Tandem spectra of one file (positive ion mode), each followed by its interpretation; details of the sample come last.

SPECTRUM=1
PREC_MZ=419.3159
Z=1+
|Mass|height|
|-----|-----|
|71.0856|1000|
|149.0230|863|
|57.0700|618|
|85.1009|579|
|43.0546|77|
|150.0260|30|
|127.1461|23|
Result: [M+H]+ of Bis(3,5,5-trimethylhexyl) phthalate (C26H42O4); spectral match. C(C)(C)(C)CC(C)CCOC(=O)c1ccccc1C(=O)OCCC(C)CC(C)(C)C Alternative with the same formula: Maxacalcitol (C=C1C(=CC=C2CCCC3(C)C2CCC3C(C)OCCC(C)(C)O)CC(O)CC1O).
Peak formulas, by exact mass: m/z 43.0546 C3H7+ | m/z 57.0700 C4H9+ | m/z 71.0856 C5H11+ | m/z 85.1009 C6H13+ | m/z 149.0230 C8H5O3+

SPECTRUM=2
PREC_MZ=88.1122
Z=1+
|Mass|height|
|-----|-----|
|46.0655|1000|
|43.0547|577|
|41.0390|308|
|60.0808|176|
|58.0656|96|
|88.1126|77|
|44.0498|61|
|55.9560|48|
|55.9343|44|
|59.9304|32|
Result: Ion formula probably C5H14N+. Likely class: Organonitrogen compounds. Estimated probability 0.89.
Peak formulas, by exact mass: m/z 41.0390 C3H5+ (C2H9N lost) | m/z 43.0547 C3H7+ (C2H7N lost) | m/z 44.0498 C2H6N+ (C3H8 lost) | m/z 46.0655 C2H8N+ (C3H6 lost) | m/z 58.0656 C3H8N+ (C2H6 lost) | m/z 60.0808 C3H10N+ (C2H4 lost) | m/z 88.1126 C5H14N+ (precursor)

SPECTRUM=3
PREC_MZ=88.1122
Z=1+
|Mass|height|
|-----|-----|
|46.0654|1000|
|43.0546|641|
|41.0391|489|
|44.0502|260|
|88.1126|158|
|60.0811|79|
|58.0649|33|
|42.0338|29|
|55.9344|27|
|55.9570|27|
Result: Ion formula probably C5H14N+. Estimated probability 0.89.
Peak formulas, by exact mass: m/z 41.0391 C3H5+ (C2H9N lost) | m/z 43.0546 C3H7+ (C2H7N lost) | m/z 44.0502 C2H6N+ (C3H8 lost) | m/z 46.0654 C2H8N+ (C3H6 lost) | m/z 60.0811 C3H10N+ (C2H4 lost) | m/z 88.1126 C5H14N+ (precursor)

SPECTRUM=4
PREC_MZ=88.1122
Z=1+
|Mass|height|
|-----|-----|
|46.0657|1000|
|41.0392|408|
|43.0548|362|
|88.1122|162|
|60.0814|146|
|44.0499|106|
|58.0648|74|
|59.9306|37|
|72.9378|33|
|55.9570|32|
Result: Ion formula probably C5H14N+. Estimated probability 0.89.
Peak formulas, by exact mass: m/z 41.0392 C3H5+ (C2H9N lost) | m/z 43.0548 C3H7+ (C2H7N lost) | m/z 44.0499 C2H6N+ (C3H8 lost) | m/z 46.0657 C2H8N+ (C3H6 lost) | m/z 58.0648 C3H8N+ (C2H6 lost) | m/z 60.0814 C3H10N+ (C2H4 lost) | m/z 88.1122 C5H14N+ (precursor)

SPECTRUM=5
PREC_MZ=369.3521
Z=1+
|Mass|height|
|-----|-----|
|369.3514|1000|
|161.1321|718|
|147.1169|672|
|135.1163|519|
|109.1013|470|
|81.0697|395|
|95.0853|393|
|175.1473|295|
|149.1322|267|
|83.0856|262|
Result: Ion formula C27H45+; adduct and structure open. Likely class: Steroids and steroid derivatives. Estimated probability 1.00.
Peak formulas, by exact mass: m/z 81.0697 C6H9+ | m/z 83.0856 C6H11+ | m/z 95.0853 C7H11+ | m/z 109.1013 C8H13+ | m/z 135.1163 C10H15+ | m/z 147.1169 C11H15+ | m/z 149.1322 C11H17+ | m/z 161.1321 C12H17+ | m/z 175.1473 C13H19+ | m/z 369.3514 C27H45+ (precursor)

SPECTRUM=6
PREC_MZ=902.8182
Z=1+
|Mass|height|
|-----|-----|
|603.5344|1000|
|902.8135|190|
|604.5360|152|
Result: Likely formula C57H104O6 ([M+NH4]+, ion C57H108NO6+). Estimated probability 1.00.
Peak formulas, by exact mass: m/z 603.5344 C39H71O4+ | m/z 902.8135 C57H108NO6+ (precursor)

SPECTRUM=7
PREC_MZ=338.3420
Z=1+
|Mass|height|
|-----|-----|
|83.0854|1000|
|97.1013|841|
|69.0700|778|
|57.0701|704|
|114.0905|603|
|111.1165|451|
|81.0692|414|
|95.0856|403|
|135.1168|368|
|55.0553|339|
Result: FA 22:1 amide, C22H43NO, [M+H]+ (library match). The chain is known only by its carbons and double bonds.
Peak formulas, by exact mass: m/z 57.0701 C4H9+ | m/z 69.0700 C5H9+ | m/z 81.0692 C6H9+ | m/z 83.0854 C6H11+ | m/z 95.0856 C7H11+ | m/z 97.1013 C7H13+ | m/z 111.1165 C8H15+ | m/z 114.0905 C6H12NO+ | m/z 135.1168 C10H15+

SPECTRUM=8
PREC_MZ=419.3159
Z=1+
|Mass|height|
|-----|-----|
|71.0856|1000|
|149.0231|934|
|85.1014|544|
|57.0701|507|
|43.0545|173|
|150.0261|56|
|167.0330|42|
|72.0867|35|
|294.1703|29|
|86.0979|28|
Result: Neutral formula C26H42O4 ([M+H]+); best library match Bis(3,5,5-trimethylhexyl) phthalate, SMILES CC(CCOC(=O)c1ccccc1C(=O)OCCC(C)CC(C)(C)C)CC(C)(C)C. A positional isomer or stereoisomer could give the same spectrum.
Peak formulas, by exact mass: m/z 43.0545 C3H7+ | m/z 57.0701 C4H9+ | m/z 71.0856 C5H11+ | m/z 85.1014 C6H13+ | m/z 149.0231 C8H5O3+ | m/z 167.0330 C8H7O4+

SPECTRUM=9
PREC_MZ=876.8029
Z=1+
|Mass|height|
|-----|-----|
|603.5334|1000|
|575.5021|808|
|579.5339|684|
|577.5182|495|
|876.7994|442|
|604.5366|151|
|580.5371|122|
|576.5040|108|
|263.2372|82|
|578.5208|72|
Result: Lipid: TG 52:2 (C55H102O6, [M+NH4]+). Only the total of carbons and double bonds is known.
Peak formulas, by exact mass: m/z 263.2372 C18H31O+ | m/z 575.5021 C37H67O4+ | m/z 577.5182 C37H69O4+ | m/z 579.5339 C37H71O4+ | m/z 603.5334 C39H71O4+ | m/z 876.7994 C55H106NO6+ (precursor)

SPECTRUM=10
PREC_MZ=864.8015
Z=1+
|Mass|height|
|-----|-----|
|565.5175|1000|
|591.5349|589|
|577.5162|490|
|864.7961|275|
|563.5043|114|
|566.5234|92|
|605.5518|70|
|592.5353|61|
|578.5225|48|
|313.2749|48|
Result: [M+NH4]+ of TG 51:1, C54H102O6 (rule-based lipid annotation). Sum composition; the individual chains are not resolved.
Peak formulas, by exact mass: m/z 563.5043 C36H67O4+ | m/z 565.5175 C36H69O4+ | m/z 577.5162 C37H69O4+ | m/z 591.5349 C38H71O4+ | m/z 605.5518 C39H73O4+ | m/z 864.7961 C54H106NO6+ (precursor)

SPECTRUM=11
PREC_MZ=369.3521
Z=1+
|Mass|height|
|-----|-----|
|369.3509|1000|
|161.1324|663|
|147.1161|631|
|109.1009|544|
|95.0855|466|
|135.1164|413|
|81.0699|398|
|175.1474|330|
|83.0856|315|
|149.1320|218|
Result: Ion formula C27H45+; adduct and structure open. Likely class: Steroids and steroid derivatives. Estimated probability 1.00.
Peak formulas, by exact mass: m/z 81.0699 C6H9+ | m/z 83.0856 C6H11+ | m/z 95.0855 C7H11+ | m/z 109.1009 C8H13+ | m/z 135.1164 C10H15+ | m/z 147.1161 C11H15+ | m/z 149.1320 C11H17+ | m/z 161.1324 C12H17+ | m/z 175.1474 C13H19+ | m/z 369.3509 C27H45+ (precursor)

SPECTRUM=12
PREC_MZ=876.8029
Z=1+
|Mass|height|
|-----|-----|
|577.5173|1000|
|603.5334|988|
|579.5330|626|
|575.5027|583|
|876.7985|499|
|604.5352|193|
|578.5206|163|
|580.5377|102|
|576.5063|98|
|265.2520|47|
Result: Level 3: TG 52:2 | C55H102O6 | [M+NH4]+. Sum composition; the individual chains are not resolved.
Peak formulas, by exact mass: m/z 265.2520 C18H33O+ | m/z 575.5027 C37H67O4+ | m/z 577.5173 C37H69O4+ | m/z 579.5330 C37H71O4+ | m/z 603.5334 C39H71O4+ | m/z 876.7985 C55H106NO6+ (precursor)

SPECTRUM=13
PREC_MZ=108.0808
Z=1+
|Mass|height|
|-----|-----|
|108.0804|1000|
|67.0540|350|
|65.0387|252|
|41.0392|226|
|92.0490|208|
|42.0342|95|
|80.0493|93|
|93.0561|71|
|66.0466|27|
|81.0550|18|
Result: [M+H]+, C7H9N, c1ccc(C)nc1C, 2,6-Dimethylpyridine [level 2].
Peak formulas, by exact mass: m/z 41.0392 C3H5+ (C4H5N lost) | m/z 42.0342 C2H4N+ (C5H6 lost) | m/z 65.0387 C5H5+ (C2H5N lost) | m/z 67.0540 C5H7+ (C2H3N lost) | m/z 80.0493 C5H6N+ (C2H4 lost) | m/z 92.0490 C6H6N+ (CH4 lost) | m/z 108.0804 C7H10N+ (precursor)

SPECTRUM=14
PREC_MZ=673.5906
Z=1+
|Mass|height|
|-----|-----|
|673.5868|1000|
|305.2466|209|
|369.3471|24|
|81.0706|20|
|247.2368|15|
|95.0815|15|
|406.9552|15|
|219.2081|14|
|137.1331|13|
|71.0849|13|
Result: Lipid CE 18:1 (C45H78O2, [M+Na]+); chains and positions are not fixed. Estimated probability 1.00.
Peak formulas, by exact mass: m/z 71.0849 C5H11+ | m/z 81.0706 C6H9+ | m/z 137.1331 C10H17+ | m/z 305.2466 C20H33O2+ | m/z 673.5868 C45H78NaO2+ (precursor)

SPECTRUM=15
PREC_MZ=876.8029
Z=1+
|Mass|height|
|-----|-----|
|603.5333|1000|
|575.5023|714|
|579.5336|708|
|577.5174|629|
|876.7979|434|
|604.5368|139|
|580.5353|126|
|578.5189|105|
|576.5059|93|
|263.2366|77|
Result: triacylglycerol; TG 52:2; C55H102O6; [M+NH4]+. Sum composition; the individual chains are not resolved.
Peak formulas, by exact mass: m/z 263.2366 C18H31O+ | m/z 575.5023 C37H67O4+ | m/z 577.5174 C37H69O4+ | m/z 579.5336 C37H71O4+ | m/z 603.5333 C39H71O4+ | m/z 876.7979 C55H106NO6+ (precursor)

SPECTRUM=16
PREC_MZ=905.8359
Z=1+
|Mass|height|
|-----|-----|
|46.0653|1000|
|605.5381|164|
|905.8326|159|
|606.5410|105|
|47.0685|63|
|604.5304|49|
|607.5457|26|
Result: Not annotated.

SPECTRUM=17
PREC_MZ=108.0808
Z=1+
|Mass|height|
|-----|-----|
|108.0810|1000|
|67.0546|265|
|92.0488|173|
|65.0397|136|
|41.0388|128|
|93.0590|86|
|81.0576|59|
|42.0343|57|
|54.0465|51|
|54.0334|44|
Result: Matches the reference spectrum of 2,6-Dimethylpyridine. Formula C7H9N, ion [M+H]+, structure Cc1cccc(C)n1. Isomers are not excluded.
Peak formulas, by exact mass: m/z 41.0388 C3H5+ (C4H5N lost) | m/z 42.0343 C2H4N+ (C5H6 lost) | m/z 67.0546 C5H7+ (C2H3N lost) | m/z 92.0488 C6H6N+ (CH4 lost) | m/z 108.0810 C7H10N+ (precursor)

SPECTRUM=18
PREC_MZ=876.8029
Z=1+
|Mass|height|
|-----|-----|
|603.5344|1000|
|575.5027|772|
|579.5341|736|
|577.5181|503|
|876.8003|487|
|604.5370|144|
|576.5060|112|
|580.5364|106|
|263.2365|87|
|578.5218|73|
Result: Level 3: TG 52:2 | C55H102O6 | [M+NH4]+.
Peak formulas, by exact mass: m/z 263.2365 C18H31O+ | m/z 575.5027 C37H67O4+ | m/z 577.5181 C37H69O4+ | m/z 579.5341 C37H71O4+ | m/z 603.5344 C39H71O4+ | m/z 876.8003 C55H106NO6+ (precursor)

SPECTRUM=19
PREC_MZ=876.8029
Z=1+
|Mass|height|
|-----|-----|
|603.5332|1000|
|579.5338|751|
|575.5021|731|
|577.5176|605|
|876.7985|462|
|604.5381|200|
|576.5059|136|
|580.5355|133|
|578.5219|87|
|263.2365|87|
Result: triacylglycerol; TG 52:2; C55H102O6; [M+NH4]+.
Peak formulas, by exact mass: m/z 263.2365 C18H31O+ | m/z 575.5021 C37H67O4+ | m/z 577.5176 C37H69O4+ | m/z 579.5338 C37H71O4+ | m/z 603.5332 C39H71O4+ | m/z 876.7985 C55H106NO6+ (precursor)

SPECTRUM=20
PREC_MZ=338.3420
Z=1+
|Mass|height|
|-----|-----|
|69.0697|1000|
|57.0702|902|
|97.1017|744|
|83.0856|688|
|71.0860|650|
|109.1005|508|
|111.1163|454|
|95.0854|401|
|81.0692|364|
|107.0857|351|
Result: FA 22:1 amide, C22H43NO, [M+H]+ (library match).
Peak formulas, by exact mass: m/z 57.0702 C4H9+ | m/z 69.0697 C5H9+ | m/z 71.0860 C5H11+ | m/z 81.0692 C6H9+ | m/z 83.0856 C6H11+ | m/z 95.0854 C7H11+ | m/z 97.1017 C7H13+ | m/z 107.0857 C8H11+ | m/z 109.1005 C8H13+ | m/z 111.1163 C8H15+

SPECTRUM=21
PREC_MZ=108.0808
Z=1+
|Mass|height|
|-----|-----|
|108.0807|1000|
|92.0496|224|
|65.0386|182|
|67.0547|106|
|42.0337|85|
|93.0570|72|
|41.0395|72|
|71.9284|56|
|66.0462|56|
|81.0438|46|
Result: 2,6-Dimethylpyridine, C7H9N, [M+H]+, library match (level 2). SMILES Cc1cccc(C)n1 Isomers are not excluded.
Peak formulas, by exact mass: m/z 41.0395 C3H5+ (C4H5N lost) | m/z 42.0337 C2H4N+ (C5H6 lost) | m/z 65.0386 C5H5+ (C2H5N lost) | m/z 67.0547 C5H7+ (C2H3N lost) | m/z 92.0496 C6H6N+ (CH4 lost) | m/z 93.0570 C6H7N+• | m/z 108.0807 C7H10N+ (precursor)

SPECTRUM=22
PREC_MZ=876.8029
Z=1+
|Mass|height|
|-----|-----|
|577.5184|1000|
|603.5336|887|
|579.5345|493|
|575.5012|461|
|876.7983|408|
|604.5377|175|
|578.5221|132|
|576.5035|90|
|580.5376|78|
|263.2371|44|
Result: [M+NH4]+ of TG 52:2, C55H102O6 (rule-based lipid annotation).
Peak formulas, by exact mass: m/z 263.2371 C18H31O+ | m/z 575.5012 C37H67O4+ | m/z 577.5184 C37H69O4+ | m/z 579.5345 C37H71O4+ | m/z 603.5336 C39H71O4+ | m/z 876.7983 C55H106NO6+ (precursor)

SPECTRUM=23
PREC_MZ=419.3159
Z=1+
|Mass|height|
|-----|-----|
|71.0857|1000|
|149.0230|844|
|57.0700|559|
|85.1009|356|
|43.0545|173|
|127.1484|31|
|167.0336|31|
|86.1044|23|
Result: Level 2: Bis(3,5,5-trimethylhexyl) phthalate | C26H42O4 | [M+H]+ | CC(CCOC(=O)c1ccccc1C(=O)OCCC(C)CC(C)(C)C)CC(C)(C)C A positional isomer or stereoisomer could give the same spectrum.
Peak formulas, by exact mass: m/z 43.0545 C3H7+ | m/z 57.0700 C4H9+ | m/z 71.0857 C5H11+ | m/z 85.1009 C6H13+ | m/z 127.1484 C9H19+ | m/z 149.0230 C8H5O3+ | m/z 167.0336 C8H7O4+

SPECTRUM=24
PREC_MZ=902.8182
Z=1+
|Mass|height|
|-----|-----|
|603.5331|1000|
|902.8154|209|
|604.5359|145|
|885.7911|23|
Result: triacylglycerol; TG 54:3; C57H104O6; [M+NH4]+. Only the total of carbons and double bonds is known.
Peak formulas, by exact mass: m/z 603.5331 C39H71O4+ | m/z 902.8154 C57H108NO6+ (precursor)

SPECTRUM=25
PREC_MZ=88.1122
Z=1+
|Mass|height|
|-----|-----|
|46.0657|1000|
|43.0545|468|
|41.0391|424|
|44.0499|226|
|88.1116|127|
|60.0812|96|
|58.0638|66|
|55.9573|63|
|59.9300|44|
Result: Ion formula probably C5H14N+. Likely class: Organonitrogen compounds. Estimated probability 0.89.
Peak formulas, by exact mass: m/z 41.0391 C3H5+ (C2H9N lost) | m/z 43.0545 C3H7+ (C2H7N lost) | m/z 44.0499 C2H6N+ (C3H8 lost) | m/z 46.0657 C2H8N+ (C3H6 lost) | m/z 60.0812 C3H10N+ (C2H4 lost) | m/z 88.1116 C5H14N+ (precursor)

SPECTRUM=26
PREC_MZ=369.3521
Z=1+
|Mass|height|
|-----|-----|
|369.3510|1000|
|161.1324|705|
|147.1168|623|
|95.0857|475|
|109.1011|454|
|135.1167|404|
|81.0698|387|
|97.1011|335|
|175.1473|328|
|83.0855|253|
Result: Ion formula C27H45+; adduct and structure open. Estimated probability 1.00.
Peak formulas, by exact mass: m/z 81.0698 C6H9+ | m/z 83.0855 C6H11+ | m/z 95.0857 C7H11+ | m/z 97.1011 C7H13+ | m/z 109.1011 C8H13+ | m/z 135.1167 C10H15+ | m/z 147.1168 C11H15+ | m/z 161.1324 C12H17+ | m/z 175.1473 C13H19+ | m/z 369.3510 C27H45+ (precursor)

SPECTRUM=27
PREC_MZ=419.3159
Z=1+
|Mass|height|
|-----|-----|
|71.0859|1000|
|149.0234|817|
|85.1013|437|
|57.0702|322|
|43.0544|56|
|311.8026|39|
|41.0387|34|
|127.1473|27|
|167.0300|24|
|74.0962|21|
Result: [M+H]+, C26H42O4, CC(CCOC(=O)c1ccccc1C(=O)OCCC(C)CC(C)(C)C)CC(C)(C)C, Bis(3,5,5-trimethylhexyl) phthalate [level 2] Regioisomers cannot be ruled out by MS2.
Peak formulas, by exact mass: m/z 43.0544 C3H7+ | m/z 57.0702 C4H9+ | m/z 71.0859 C5H11+ | m/z 85.1013 C6H13+ | m/z 127.1473 C9H19+ | m/z 149.0234 C8H5O3+

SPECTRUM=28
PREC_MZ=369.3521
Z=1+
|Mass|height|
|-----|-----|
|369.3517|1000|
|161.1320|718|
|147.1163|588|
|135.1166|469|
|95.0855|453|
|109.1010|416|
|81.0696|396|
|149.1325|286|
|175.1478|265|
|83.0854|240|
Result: Ion formula C27H45+; adduct and structure open. Likely class: Steroids and steroid derivatives. Estimated probability 1.00.
Peak formulas, by exact mass: m/z 81.0696 C6H9+ | m/z 83.0854 C6H11+ | m/z 95.0855 C7H11+ | m/z 109.1010 C8H13+ | m/z 135.1166 C10H15+ | m/z 147.1163 C11H15+ | m/z 149.1325 C11H17+ | m/z 161.1320 C12H17+ | m/z 175.1478 C13H19+ | m/z 369.3517 C27H45+ (precursor)

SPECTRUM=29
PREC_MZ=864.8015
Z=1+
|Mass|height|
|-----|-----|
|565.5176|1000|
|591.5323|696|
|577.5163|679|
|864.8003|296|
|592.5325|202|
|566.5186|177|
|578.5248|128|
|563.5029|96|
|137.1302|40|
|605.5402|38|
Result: [M+NH4]+ of TG 51:1, C54H102O6 (rule-based lipid annotation).
Peak formulas, by exact mass: m/z 563.5029 C36H67O4+ | m/z 565.5176 C36H69O4+ | m/z 577.5163 C37H69O4+ | m/z 591.5323 C38H71O4+ | m/z 864.8003 C54H106NO6+ (precursor)

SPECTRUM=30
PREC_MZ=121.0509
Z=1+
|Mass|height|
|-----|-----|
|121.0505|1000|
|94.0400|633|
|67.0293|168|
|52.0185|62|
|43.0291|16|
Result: [M+H]+, C5H4N4, c1ncc2nc[nH]c2n1, Purine [level 2] Stereochemistry is not determined.
Peak formulas, by exact mass: m/z 52.0185 C3H2N+ (C2H3N3 lost) | m/z 67.0293 C3H3N2+ (C2H2N2 lost) | m/z 94.0400 C4H4N3+ (HCN lost) | m/z 121.0505 C5H5N4+ (precursor)

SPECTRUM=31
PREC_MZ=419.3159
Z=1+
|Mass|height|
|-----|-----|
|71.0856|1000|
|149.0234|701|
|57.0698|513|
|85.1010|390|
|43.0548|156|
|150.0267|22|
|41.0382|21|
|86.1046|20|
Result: Neutral formula C26H42O4 ([M+H]+); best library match Bis(3,5,5-trimethylhexyl) phthalate, SMILES CC(C)(C)CC(C)CCOC(=O)c1ccccc1C(=O)OCCC(C)CC(C)(C)C. Regioisomers cannot be ruled out by MS2.
Peak formulas, by exact mass: m/z 43.0548 C3H7+ | m/z 57.0698 C4H9+ | m/z 71.0856 C5H11+ | m/z 85.1010 C6H13+ | m/z 149.0234 C8H5O3+

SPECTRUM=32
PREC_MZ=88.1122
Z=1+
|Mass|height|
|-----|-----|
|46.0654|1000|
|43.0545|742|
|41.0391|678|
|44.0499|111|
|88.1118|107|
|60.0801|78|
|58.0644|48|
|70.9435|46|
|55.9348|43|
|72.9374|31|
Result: Ion formula probably C5H14N+. Estimated probability 0.89.
Peak formulas, by exact mass: m/z 41.0391 C3H5+ (C2H9N lost) | m/z 43.0545 C3H7+ (C2H7N lost) | m/z 44.0499 C2H6N+ (C3H8 lost) | m/z 46.0654 C2H8N+ (C3H6 lost) | m/z 58.0644 C3H8N+ (C2H6 lost) | m/z 60.0801 C3H10N+ (C2H4 lost) | m/z 88.1118 C5H14N+ (precursor)

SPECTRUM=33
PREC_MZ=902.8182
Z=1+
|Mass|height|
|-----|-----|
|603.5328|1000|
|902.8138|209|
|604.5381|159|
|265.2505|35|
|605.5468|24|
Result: Level 3: TG 54:3 | C57H104O6 | [M+NH4]+. Sum composition; the individual chains are not resolved.
Peak formulas, by exact mass: m/z 603.5328 C39H71O4+ | m/z 902.8138 C57H108NO6+ (precursor)

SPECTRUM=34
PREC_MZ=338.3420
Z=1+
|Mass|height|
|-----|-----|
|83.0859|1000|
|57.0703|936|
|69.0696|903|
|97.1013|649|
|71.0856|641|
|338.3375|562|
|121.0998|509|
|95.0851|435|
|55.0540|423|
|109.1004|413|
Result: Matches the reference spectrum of FA 22:1 amide: C22H43NO, ion [M+H]+. The chain is known only by its carbons and double bonds.
Peak formulas, by exact mass: m/z 55.0540 C4H7+ | m/z 57.0703 C4H9+ | m/z 69.0696 C5H9+ | m/z 71.0856 C5H11+ | m/z 83.0859 C6H11+ | m/z 95.0851 C7H11+ | m/z 97.1013 C7H13+ | m/z 109.1004 C8H13+ | m/z 338.3375 C22H44NO+ (precursor)

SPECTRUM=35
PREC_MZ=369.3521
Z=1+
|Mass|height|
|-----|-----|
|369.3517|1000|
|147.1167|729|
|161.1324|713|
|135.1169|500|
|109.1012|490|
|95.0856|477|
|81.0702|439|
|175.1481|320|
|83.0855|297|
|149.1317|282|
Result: Ion formula C27H45+; adduct and structure open. Estimated probability 1.00.
Peak formulas, by exact mass: m/z 81.0702 C6H9+ | m/z 83.0855 C6H11+ | m/z 95.0856 C7H11+ | m/z 109.1012 C8H13+ | m/z 135.1169 C10H15+ | m/z 147.1167 C11H15+ | m/z 149.1317 C11H17+ | m/z 161.1324 C12H17+ | m/z 175.1481 C13H19+ | m/z 369.3517 C27H45+ (precursor)

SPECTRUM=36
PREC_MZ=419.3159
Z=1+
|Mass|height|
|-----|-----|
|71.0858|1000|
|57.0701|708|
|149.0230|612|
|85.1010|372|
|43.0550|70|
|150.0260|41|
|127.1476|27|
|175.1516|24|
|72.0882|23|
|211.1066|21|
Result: Neutral formula C26H42O4 ([M+H]+); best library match Bis(3,5,5-trimethylhexyl) phthalate, SMILES CC(CCOC(=O)c1ccccc1C(=O)OCCC(C)CC(C)(C)C)CC(C)(C)C. Ambiguous: Diisononyl phthalate (CC(C)CCCCCCOC(=O)c1ccccc1C(=O)OCCCCCCC(C)C) fits too.
Peak formulas, by exact mass: m/z 43.0550 C3H7+ | m/z 57.0701 C4H9+ | m/z 71.0858 C5H11+ | m/z 85.1010 C6H13+ | m/z 127.1476 C9H19+ | m/z 149.0230 C8H5O3+

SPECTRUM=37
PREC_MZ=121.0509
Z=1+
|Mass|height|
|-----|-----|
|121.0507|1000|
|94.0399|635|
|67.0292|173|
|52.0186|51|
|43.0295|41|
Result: Purine, C5H4N4, [M+H]+, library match (level 2). SMILES c1ncc2nc[nH]c2n1 Regioisomers cannot be ruled out by MS2.
Peak formulas, by exact mass: m/z 52.0186 C3H2N+ (C2H3N3 lost) | m/z 67.0292 C3H3N2+ (C2H2N2 lost) | m/z 94.0399 C4H4N3+ (HCN lost) | m/z 121.0507 C5H5N4+ (precursor)

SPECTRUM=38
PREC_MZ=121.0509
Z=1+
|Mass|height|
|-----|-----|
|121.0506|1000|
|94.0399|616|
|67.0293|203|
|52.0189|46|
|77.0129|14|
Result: [M+H]+, C5H4N4, c1ncc2nc[nH]c2n1, Purine [level 2].
Peak formulas, by exact mass: m/z 52.0189 C3H2N+ (C2H3N3 lost) | m/z 67.0293 C3H3N2+ (C2H2N2 lost) | m/z 77.0129 C4HN2+ (CH4N2 lost) | m/z 94.0399 C4H4N3+ (HCN lost) | m/z 121.0506 C5H5N4+ (precursor)

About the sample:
Source: Homo sapiens
Mass spectrometer: 6545 Q-TOF LC/MS
Run details: dose: 50 uL injection
Dataset: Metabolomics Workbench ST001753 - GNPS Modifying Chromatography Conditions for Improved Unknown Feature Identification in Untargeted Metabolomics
Tags: GNPS
